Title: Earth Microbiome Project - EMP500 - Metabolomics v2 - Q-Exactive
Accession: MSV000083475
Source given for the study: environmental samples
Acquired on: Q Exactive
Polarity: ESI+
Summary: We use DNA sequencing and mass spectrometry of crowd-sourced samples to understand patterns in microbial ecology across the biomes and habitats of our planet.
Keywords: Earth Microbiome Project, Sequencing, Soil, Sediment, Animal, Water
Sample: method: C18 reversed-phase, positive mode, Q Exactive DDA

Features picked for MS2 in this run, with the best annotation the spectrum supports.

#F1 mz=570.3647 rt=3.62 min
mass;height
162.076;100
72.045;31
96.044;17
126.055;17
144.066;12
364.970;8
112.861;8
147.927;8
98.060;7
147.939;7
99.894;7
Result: Ion C30H52NO9+, likely [M+H]+ of C30H51NO9; structure open. Class: Steroids and steroid derivatives. (p = 0.93).
Peak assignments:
72.045 C3H6NO+
96.044 C5H6NO+
98.060 C5H8NO+
126.055 C6H8NO2+
144.066 C6H10NO3+
162.076 C6H12NO4+

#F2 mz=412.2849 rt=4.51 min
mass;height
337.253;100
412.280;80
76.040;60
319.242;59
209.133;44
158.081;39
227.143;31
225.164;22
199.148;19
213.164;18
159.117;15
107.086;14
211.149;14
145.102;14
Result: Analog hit: glycodeoxycholic acid | CC(CCC(=O)NCC(=O)O)C1CCC2C3CCC4CC(O)CCC4(C)C3CC(O)C12C | [M+H-2H2O]+ | delta -2.0157 | -H2. Ion formula C26H38NO3+. The formula is firmer than the structure.
Peak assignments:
76.040 C2H6NO2+
107.086 C8H11+
145.102 C11H13+
158.081 C7H12NO3+
159.117 C12H15+
199.148 C15H19+
209.133 C16H17+
211.149 C16H19+
213.164 C16H21+
225.164 C17H21+
227.143 C16H19O+
319.242 C24H31+
337.253 C24H33O+
412.280 C26H38NO3+ (precursor)

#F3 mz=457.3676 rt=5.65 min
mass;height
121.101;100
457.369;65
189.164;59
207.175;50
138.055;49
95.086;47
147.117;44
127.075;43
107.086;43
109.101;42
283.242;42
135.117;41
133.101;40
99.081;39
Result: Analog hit: Panaxadiol | CC1(C)CCCC(C)(C2CCC3(C)C2C(O)CC2C4(C)CCC(O)C(C)(C)C4CCC23C)O1 | [M+H-H2O]+ | delta +13.9793 | +O -H2. Ion formula C30H49O3+. The link is tentative.
Peak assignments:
95.086 C7H11+
99.081 C6H11O+
107.086 C8H11+
109.101 C8H13+
133.101 C10H13+
135.117 C10H15+
147.117 C11H15+
189.164 C14H21+
207.175 C14H23O+
457.369 C30H49O3+ (precursor)

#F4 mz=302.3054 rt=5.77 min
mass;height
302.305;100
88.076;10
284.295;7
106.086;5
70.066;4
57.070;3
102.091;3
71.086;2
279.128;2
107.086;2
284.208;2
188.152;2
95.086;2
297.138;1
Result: Composition C18H40NO2+; not identified further. (p = 1.00).
Peak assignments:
57.070 C4H9+
71.086 C5H11+
95.086 C7H11+
107.086 C8H11+
284.295 C18H38NO+
302.305 C18H40NO2+ (precursor)

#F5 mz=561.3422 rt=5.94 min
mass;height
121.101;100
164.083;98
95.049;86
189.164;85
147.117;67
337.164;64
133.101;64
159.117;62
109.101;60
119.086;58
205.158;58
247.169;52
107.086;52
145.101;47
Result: Composition C32H49O8+; not identified further. (p = 1.00).
Ranked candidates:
Cochlioquinol iii, CCC(C)C(O)C(C)C1=C(CC(C)=O)C(=O)C2=C(OC3(C)CCC4OC(C(C)(C)O)CCC4(C)C3C2O)C1(O)OC as [M+H-H2O]+ (0.08)
CC(=O)OC1CC2C3(C)CCC(OC(=O)CC(=O)O)C(C)(C)C3CCC2(C)C2(C)CCC(C3(C)CCC(=O)O3)C12 as [M+H]+ (0.03)
none of these (0.89)
Peak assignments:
95.049 C6H7O+
107.086 C8H11+
109.101 C8H13+
119.086 C9H11+
133.101 C10H13+
145.101 C11H13+
147.117 C11H15+
159.117 C12H15+
164.083 C10H12O2+•
189.164 C14H21+
205.158 C14H21O+
247.169 C16H23O2+
337.164 C18H25O6+

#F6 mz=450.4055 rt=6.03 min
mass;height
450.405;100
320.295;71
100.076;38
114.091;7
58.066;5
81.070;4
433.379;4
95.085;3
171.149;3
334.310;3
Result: Ion C27H52N3O2+, likely [M+H]+ of C27H51N3O2; structure open. (p = 0.97).
Peak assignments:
58.066 C3H8N+
81.070 C6H9+
95.085 C7H11+
100.076 C5H10NO+
114.091 C6H12NO+
171.149 C9H19N2O+
320.295 C21H38NO+
334.310 C22H40NO+
433.379 C27H49N2O2+
450.405 C27H52N3O2+ (precursor)

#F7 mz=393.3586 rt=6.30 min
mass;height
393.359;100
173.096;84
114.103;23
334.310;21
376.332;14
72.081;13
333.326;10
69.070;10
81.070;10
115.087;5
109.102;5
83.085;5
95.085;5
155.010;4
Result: Ion C23H45N4O+, likely [M+H]+ of C23H44N4O; structure open. (p = 0.71).
Peak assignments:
69.070 C5H9+
72.081 C4H10N+
81.070 C6H9+
83.085 C6H11+
95.085 C7H11+
109.102 C8H13+
114.103 C5H12N3+
115.087 C5H11N2O+
173.096 C12H13O+
333.326 C22H41N2+
334.310 C22H40NO+
376.332 C23H42N3O+
393.359 C23H45N4O+ (precursor)

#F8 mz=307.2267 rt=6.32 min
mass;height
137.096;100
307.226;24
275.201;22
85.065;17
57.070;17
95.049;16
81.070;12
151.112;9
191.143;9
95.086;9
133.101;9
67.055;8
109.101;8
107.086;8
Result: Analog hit: FA 18:4 ethyl ester | [M+H]+ | delta +1.9793 | +O -CH2. So [M+H]+ of C19H30O3. The scaffold is a hypothesis.
Peak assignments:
57.070 C4H9+
67.055 C5H7+
81.070 C6H9+
85.065 C5H9O+
95.049 C6H7O+
95.086 C7H11+
107.086 C8H11+
109.101 C8H13+
133.101 C10H13+
137.096 C9H13O+
151.112 C10H15O+
307.226 C19H31O3+ (precursor)

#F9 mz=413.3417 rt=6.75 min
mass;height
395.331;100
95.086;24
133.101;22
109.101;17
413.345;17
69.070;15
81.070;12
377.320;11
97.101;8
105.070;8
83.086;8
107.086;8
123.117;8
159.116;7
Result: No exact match. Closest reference: cholestan-6-oxo-3,5-diol (LMST01010126), CC(C)CCCC(C)C1CCC2C3CC(=O)C4(O)CC(O)CCC4(C)C3CCC12C ([M+H-H2O]+ 401.3414), shifted by +12.0000 (+C). That gives C28H45O2+. The scaffold is a hypothesis.
Peak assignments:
69.070 C5H9+
81.070 C6H9+
83.086 C6H11+
95.086 C7H11+
97.101 C7H13+
105.070 C8H9+
107.086 C8H11+
109.101 C8H13+
123.117 C9H15+
133.101 C10H13+
159.116 C12H15+
377.320 C28H41+
395.331 C28H43O+
413.345 C28H45O2+ (precursor)

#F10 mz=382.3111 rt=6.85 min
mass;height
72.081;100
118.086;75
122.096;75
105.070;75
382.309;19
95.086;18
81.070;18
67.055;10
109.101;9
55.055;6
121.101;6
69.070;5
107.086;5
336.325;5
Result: Composition C26H40NO+; not identified further. (p = 0.96).
Peak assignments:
55.055 C4H7+
67.055 C5H7+
69.070 C5H9+
72.081 C4H10N+
81.070 C6H9+
95.086 C7H11+
105.070 C8H9+
107.086 C8H11+
109.101 C8H13+
122.096 C8H12N+
382.309 C26H40NO+ (precursor)

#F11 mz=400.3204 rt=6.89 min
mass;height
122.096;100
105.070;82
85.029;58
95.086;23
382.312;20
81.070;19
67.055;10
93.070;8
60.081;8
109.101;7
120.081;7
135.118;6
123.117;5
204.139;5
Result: Ion C26H42NO2+, likely [M+H]+ of C26H41NO2; structure open. Class: Fatty Acyls. (p = 0.79).
Peak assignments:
60.081 C3H10N+
67.055 C5H7+
81.070 C6H9+
85.029 C4H5O2+
93.070 C7H9+
95.086 C7H11+
105.070 C8H9+
109.101 C8H13+
120.081 C8H10N+
122.096 C8H12N+
123.117 C9H15+
135.118 C10H15+
204.139 C13H18NO+
382.312 C26H40NO+

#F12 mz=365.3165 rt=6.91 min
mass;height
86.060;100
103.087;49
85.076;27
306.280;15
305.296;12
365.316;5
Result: Ion C22H41N2O2+, likely [M+H]+ of C22H40N2O2; structure open. (p = 0.83).
Ranked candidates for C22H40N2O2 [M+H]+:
CCCCCC=CCC=CCCCCCCCC(=O)NCCCC(N)=O (in silico) (0.21)
none of these (0.79)
Peak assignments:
85.076 C4H9N2+
86.060 C4H8NO+
103.087 C4H11N2O+
305.296 C20H37N2+
306.280 C20H36NO+
365.316 C22H41N2O2+ (precursor)

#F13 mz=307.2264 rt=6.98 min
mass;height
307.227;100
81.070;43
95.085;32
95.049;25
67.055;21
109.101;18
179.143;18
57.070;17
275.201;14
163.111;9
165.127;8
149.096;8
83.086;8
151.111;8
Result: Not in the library, but it fragments like FA 20:4 offset by +1.9793 = +O -CH2. So [M+H]+ of C19H30O3. The formula is firmer than the structure.
Peak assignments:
57.070 C4H9+
67.055 C5H7+
81.070 C6H9+
83.086 C6H11+
95.049 C6H7O+
95.085 C7H11+
109.101 C8H13+
149.096 C10H13O+
151.111 C10H15O+
163.111 C11H15O+
165.127 C11H17O+
179.143 C12H19O+
307.227 C19H31O3+ (precursor)

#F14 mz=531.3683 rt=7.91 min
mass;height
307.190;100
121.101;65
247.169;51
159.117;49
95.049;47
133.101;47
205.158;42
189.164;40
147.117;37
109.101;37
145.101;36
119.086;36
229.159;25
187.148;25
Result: Composition C32H51O6+; not identified further. (p = 0.94).
Peak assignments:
95.049 C6H7O+
109.101 C8H13+
119.086 C9H11+
133.101 C10H13+
145.101 C11H13+
147.117 C11H15+
159.117 C12H15+
187.148 C14H19+
189.164 C14H21+
205.158 C14H21O+
229.159 C16H21O+
247.169 C16H23O2+
307.190 C18H27O4+

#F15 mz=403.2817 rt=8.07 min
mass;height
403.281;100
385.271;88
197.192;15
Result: Composition C23H40NaO4+; not identified further. Another ion of the same compound would help confirm this. (p = 0.91).
Peak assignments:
385.271 C23H38NaO3+
403.281 C23H40NaO4+ (precursor)

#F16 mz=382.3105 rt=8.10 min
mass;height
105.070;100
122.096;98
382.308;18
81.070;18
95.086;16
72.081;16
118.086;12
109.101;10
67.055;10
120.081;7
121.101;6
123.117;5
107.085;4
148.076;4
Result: Ion C26H40NO+, likely [M+H]+ of C26H39NO; structure open. Class: Fatty Acyls. (p = 0.93).
Peak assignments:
67.055 C5H7+
72.081 C4H10N+
81.070 C6H9+
95.086 C7H11+
105.070 C8H9+
107.085 C8H11+
109.101 C8H13+
120.081 C8H10N+
122.096 C8H12N+
123.117 C9H15+
148.076 C9H10NO+
382.308 C26H40NO+ (precursor)

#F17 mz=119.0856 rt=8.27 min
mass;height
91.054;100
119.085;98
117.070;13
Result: Composition C9H11+; not identified further. (p = 1.00).
Peak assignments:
91.054 C7H7+
119.085 C9H11+ (precursor)

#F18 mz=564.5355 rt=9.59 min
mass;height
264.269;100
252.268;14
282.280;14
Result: Fragments are those of a ceramide. Mass fits Cer 18:1;O2/18:1, C36H69NO3, as [M+H]+.
Peak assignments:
252.268 C17H34N+
264.269 C18H34N+

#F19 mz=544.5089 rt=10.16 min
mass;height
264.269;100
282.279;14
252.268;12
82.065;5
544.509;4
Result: Fragments are those of a ceramide. Mass fits Cer 18:1;O2/18:2, C36H67NO3, as [M+H-H2O]+.
Peak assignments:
82.065 C5H8N+
252.268 C17H34N+
264.269 C18H34N+
282.279 C18H36NO+
544.509 C36H66NO2+ (precursor)
